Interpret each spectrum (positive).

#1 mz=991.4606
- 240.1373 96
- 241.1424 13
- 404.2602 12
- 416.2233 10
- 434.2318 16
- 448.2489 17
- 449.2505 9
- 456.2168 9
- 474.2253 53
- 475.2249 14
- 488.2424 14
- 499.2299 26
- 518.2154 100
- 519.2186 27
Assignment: Composition C56H67N2O14+; not identified further. This ion alone may not settle the call. tR 252 s.
Peak assignments: m/z 240.1373 C16H18NO+; m/z 404.2602 C20H38NO7+; m/z 434.2318 C27H32NO4+; m/z 456.2168 C29H30NO4+; m/z 474.2253 C29H32NO5+; m/z 488.2424 C30H34NO5+; m/z 518.2154 C30H32NO7+

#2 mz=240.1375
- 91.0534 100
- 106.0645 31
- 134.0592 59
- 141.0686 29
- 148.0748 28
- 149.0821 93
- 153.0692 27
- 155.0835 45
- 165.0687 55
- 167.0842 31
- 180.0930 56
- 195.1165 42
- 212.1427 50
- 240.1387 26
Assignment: Best ion formula, uncertain: C16H18NO+. tR 250 s.
Peak assignments: m/z 91.0534 C7H7+; m/z 106.0645 C7H8N+; m/z 134.0592 C8H8NO+; m/z 141.0686 C11H9+ (loss of C5H9NO); m/z 148.0748 C9H10NO+ (loss of C7H8); m/z 149.0821 C9H11NO+•; m/z 153.0692 C12H9+ (loss of C4H9NO); m/z 165.0687 C13H9+ (loss of C3H9NO); m/z 167.0842 C13H11+ (loss of C3H7NO); m/z 180.0930 C14H12+•; m/z 195.1165 C15H15+ (loss of CH3NO); m/z 212.1427 C15H18N+ (loss of CO); m/z 240.1387 C16H18NO+ (precursor)

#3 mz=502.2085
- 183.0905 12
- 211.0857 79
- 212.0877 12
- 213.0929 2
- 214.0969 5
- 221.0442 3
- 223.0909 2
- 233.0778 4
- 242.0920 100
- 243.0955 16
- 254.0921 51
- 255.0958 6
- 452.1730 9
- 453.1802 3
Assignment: Ion C27H28N5O5+, likely [M+H]+ of C27H27N5O5; structure open. tR 259 s.
Peak assignments: m/z 183.0905 C12H11N2+; m/z 211.0857 C13H11N2O+; m/z 214.0969 C12H12N3O+; m/z 242.0920 C13H12N3O2+; m/z 254.0921 C14H12N3O2+; m/z 452.1730 C26H22N5O3+ (loss of CH6O2)

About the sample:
Organism: Aspergillus terreus
Instrument: impact HD
Preparation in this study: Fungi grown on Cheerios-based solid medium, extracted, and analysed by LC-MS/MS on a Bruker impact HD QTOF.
Material: fungal culture extract
Medium: Cheerios-based medium
Title: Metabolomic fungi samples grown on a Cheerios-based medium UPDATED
Keywords: Metabolomic, fungi, Microbes, Cheerios
Accession: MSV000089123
